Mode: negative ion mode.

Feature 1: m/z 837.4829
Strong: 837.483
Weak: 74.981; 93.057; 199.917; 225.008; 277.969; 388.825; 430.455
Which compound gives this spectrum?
Fragments are those of a sulfoquinovosyldiacylglycerol. Mass fits SQDG 36:6, C45H74O12S, as [M-H]-. It comes off at 9.1 min. CE 21.5.
Peak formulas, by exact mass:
m/z 837.483 precursor
m/z 225.008 C6H9O7S-
m/z 93.057 C3H9O3-

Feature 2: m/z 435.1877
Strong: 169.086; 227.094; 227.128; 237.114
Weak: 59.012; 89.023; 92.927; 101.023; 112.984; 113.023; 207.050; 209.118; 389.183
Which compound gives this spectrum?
Composition C19H31O11-; not identified further. It comes off at 0.9 min. CE 21.5.
Peak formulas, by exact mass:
m/z 237.114 C13H17O4-
m/z 227.128 C12H19O4-
m/z 209.118 C12H17O3-
m/z 207.050 C7H11O7-
m/z 169.086 C9H13O3-

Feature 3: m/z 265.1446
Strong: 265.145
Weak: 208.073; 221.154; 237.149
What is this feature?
Ion C15H21O4-, likely [M-H]- of C15H22O4; structure open. It comes off at 5.8 min. CE 21.5.
Peak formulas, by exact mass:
m/z 265.145 precursor
m/z 237.149 C14H21O3-
m/z 221.154 C14H21O2-
m/z 208.073 C11H12O4-•

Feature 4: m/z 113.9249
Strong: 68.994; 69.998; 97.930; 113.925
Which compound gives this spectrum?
Unassigned. It comes off at 10.8 min. CE 21.5.

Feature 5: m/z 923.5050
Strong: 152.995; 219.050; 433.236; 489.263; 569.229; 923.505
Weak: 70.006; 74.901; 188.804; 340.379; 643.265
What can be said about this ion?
[M-H]- of C45H82O15P2: DLCL 36:4, CCCCCC=CC=CCCCCCCCCC(=O)OCC(O)COP(=O)(O)OCC(O)COP(=O)(O)OCC(O)COC(=O)CCCCCCCCC=CC=CCCCCC, or an isomer much like it. Class: Glycerophospholipids. It comes off at 8.5 min. CE 21.5.
Possible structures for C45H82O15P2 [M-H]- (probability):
32% DLCL 36:4, CCCCCC=CC=CCCCCCCCCC(=O)OCC(O)COP(=O)(O)OCC(O)COP(=O)(O)OCC(O)COC(=O)CCCCCCCCC=CC=CCCCCC
68% not listed
Peak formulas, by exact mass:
m/z 923.505 precursor
m/z 643.265 C27H49O13P2-
m/z 569.229 C24H43O11P2-
m/z 433.236 C21H38O7P-
m/z 152.995 C3H6O5P-

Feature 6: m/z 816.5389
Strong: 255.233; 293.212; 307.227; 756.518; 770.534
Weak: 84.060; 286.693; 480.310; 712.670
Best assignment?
Composition C43H79NO11P-; not identified further. Class: Glycerophospholipids. It comes off at 9.5 min. CE 21.5.
Peak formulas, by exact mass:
m/z 770.534 C42H77NO9P-
m/z 756.518 C41H75NO9P-
m/z 480.310 C23H47NO7P-
m/z 307.227 C19H31O3-
m/z 293.212 C18H29O3-
m/z 255.233 C16H31O2-

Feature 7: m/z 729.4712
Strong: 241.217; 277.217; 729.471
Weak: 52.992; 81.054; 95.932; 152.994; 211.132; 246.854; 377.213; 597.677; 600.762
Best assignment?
Ion C39H70O10P-, likely [M-H]- of C39H71O10P; structure open. Class: Glycerophospholipids. It comes off at 10.7 min. CE 21.5.
Peak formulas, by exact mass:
m/z 729.471 precursor
m/z 377.213 C25H29O3-
m/z 277.217 C18H29O2-
m/z 241.217 C15H29O2-

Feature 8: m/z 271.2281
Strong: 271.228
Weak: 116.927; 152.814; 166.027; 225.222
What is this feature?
Composition C16H31O3-; not identified further. Class: Fatty Acyls. It comes off at 4.3 min. CE 21.5.
Peak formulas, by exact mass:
m/z 271.228 precursor
m/z 225.222 C15H29O-

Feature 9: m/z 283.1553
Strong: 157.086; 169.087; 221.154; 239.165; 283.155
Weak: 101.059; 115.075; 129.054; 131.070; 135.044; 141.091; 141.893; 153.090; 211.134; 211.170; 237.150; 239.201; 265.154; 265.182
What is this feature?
Composition C15H23O5-; not identified further. It comes off at 1.1 min. CE 21.5.
Peak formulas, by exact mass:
m/z 283.155 precursor
m/z 239.165 C14H23O3-
m/z 237.150 C14H21O3-
m/z 221.154 C14H21O2-
m/z 211.170 C13H23O2-
m/z 211.134 C12H19O3-
m/z 169.087 C9H13O3-
m/z 157.086 C8H13O3-

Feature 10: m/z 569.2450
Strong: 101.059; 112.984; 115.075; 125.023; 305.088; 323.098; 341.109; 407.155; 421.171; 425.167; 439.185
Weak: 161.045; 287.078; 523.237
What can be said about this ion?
Composition C24H41O15-; not identified further. Class: Saccharolipids. It comes off at 1.0 min. CE 21.5.
Peak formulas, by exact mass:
m/z 425.167 C17H29O12-
m/z 421.171 C18H29O11-
m/z 407.155 C17H27O11-
m/z 341.109 C12H21O11-
m/z 323.098 C12H19O10-
m/z 305.088 C12H17O9-
m/z 287.078 C12H15O8-
m/z 161.045 C6H9O5-

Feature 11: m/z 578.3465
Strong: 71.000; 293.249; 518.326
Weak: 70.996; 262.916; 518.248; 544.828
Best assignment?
Fragments are those of a lysophosphatidylcholine. Mass fits LPC 19:2, C27H52NO7P, as [M+HCOO]-. Double-bond position and branching are not determined. It comes off at 2.6 min. CE 21.5.
Peak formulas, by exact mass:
m/z 518.326 C26H49NO7P-
m/z 293.249 C19H33O2-

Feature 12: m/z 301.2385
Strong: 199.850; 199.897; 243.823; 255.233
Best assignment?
Composition C17H33O4-; not identified further. Class: Fatty Acyls. It comes off at 6.7 min. CE 21.5.
Peak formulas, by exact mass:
m/z 255.233 C16H31O2-

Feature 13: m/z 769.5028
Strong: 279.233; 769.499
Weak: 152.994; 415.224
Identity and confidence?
PG 18:2_18:2, C42H75O10P, [M-H]- (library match). Double-bond positions are not determined. Compound class: phosphatidylglycerol (or its isomer BMP). It comes off at 11.8 min. CE 21.5.
Peak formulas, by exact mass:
m/z 769.499 precursor
m/z 279.233 C18H31O2-

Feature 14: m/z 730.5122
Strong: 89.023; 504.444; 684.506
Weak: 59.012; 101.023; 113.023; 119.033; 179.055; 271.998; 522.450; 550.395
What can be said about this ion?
Composition C39H72NO11-; not identified further. Class: Sphingolipids. It comes off at 10.2 min. CE 21.5.
Peak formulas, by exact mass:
m/z 684.506 C38H70NO9-
m/z 550.395 C28H56NO9-
m/z 179.055 C6H11O6-
m/z 113.023 C5H5O3-

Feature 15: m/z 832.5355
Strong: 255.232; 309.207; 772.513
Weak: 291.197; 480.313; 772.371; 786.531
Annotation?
Composition C43H79NO12P-; not identified further. Class: Glycerophospholipids. It comes off at 8.3 min. CE 21.5.
Peak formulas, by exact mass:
m/z 786.531 C42H77NO10P-
m/z 772.513 C41H75NO10P-
m/z 309.207 C18H29O4-
m/z 291.197 C18H27O3-

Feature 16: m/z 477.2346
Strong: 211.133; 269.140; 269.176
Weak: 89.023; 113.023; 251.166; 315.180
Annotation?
Composition C22H37O11-; not identified further. It comes off at 1.0 min. CE 21.5.
Peak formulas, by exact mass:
m/z 269.176 C15H25O4-
m/z 251.166 C15H23O3-
m/z 211.133 C12H19O3-

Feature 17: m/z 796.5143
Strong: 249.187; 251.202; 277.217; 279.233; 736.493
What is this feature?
Fragments are those of a phosphatidylcholine. Mass fits PC 16:2_18:3, C42H74NO8P, as [M+HCOO]-. It comes off at 9.8 min. CE 21.5.
Peak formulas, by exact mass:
m/z 736.493 C41H71NO8P-
m/z 279.233 C18H31O2-
m/z 277.217 C18H29O2-
m/z 251.202 C16H27O2-
m/z 249.187 C16H25O2-

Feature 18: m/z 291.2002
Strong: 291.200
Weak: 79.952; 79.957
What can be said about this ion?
Ion C15H31O3S-, likely [M-H]- of C15H32O3S; structure open. Class: Organic sulfonic acids and derivatives. It comes off at 1.8 min. CE 21.5.
Possible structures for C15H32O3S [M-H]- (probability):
26% pentadecane-1-sulfonic acid, CCCCCCCCCCCCCCCS(=O)(=O)O
3% pentadecane-4-sulfonic acid, CCCCCCCCCCCC(CCC)S(=O)(=O)O
71% not listed

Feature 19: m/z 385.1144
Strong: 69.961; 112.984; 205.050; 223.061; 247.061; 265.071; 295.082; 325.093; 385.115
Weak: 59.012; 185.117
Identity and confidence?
Composition C17H21O10-; not identified further. Class: Cinnamic acids and derivatives. It comes off at 1.0 min. CE 21.5.
Peak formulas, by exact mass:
m/z 385.115 precursor
m/z 325.093 C15H17O8-
m/z 295.082 C14H15O7-
m/z 265.071 C13H13O6-
m/z 247.061 C13H11O5-
m/z 223.061 C11H11O5-
m/z 205.050 C11H9O4-
m/z 185.117 C10H17O3-

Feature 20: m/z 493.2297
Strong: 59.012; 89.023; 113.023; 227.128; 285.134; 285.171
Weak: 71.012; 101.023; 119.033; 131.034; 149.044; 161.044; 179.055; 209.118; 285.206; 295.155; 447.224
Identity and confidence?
Composition C22H37O12-; not identified further. It comes off at 1.0 min. CE 21.5.
Peak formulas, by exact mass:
m/z 447.224 C21H35O10-
m/z 295.155 C16H23O5-
m/z 285.171 C15H25O5-
m/z 285.134 C14H21O6-
m/z 227.128 C12H19O4-
m/z 209.118 C12H17O3-

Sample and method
Sample origin: Solanum lycopersicum
Acquired on: Thermo Q Exactive Plus Orbitrap
Study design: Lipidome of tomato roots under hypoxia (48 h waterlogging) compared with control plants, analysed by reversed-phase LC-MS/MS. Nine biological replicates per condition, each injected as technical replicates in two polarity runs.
This injection: strain: Moneymaker; treatment: control (no waterlogging); material: roots; extract: isopropanol/chloroform/methanol lipid extraction; method: C30 reversed phase, negative mode
Project: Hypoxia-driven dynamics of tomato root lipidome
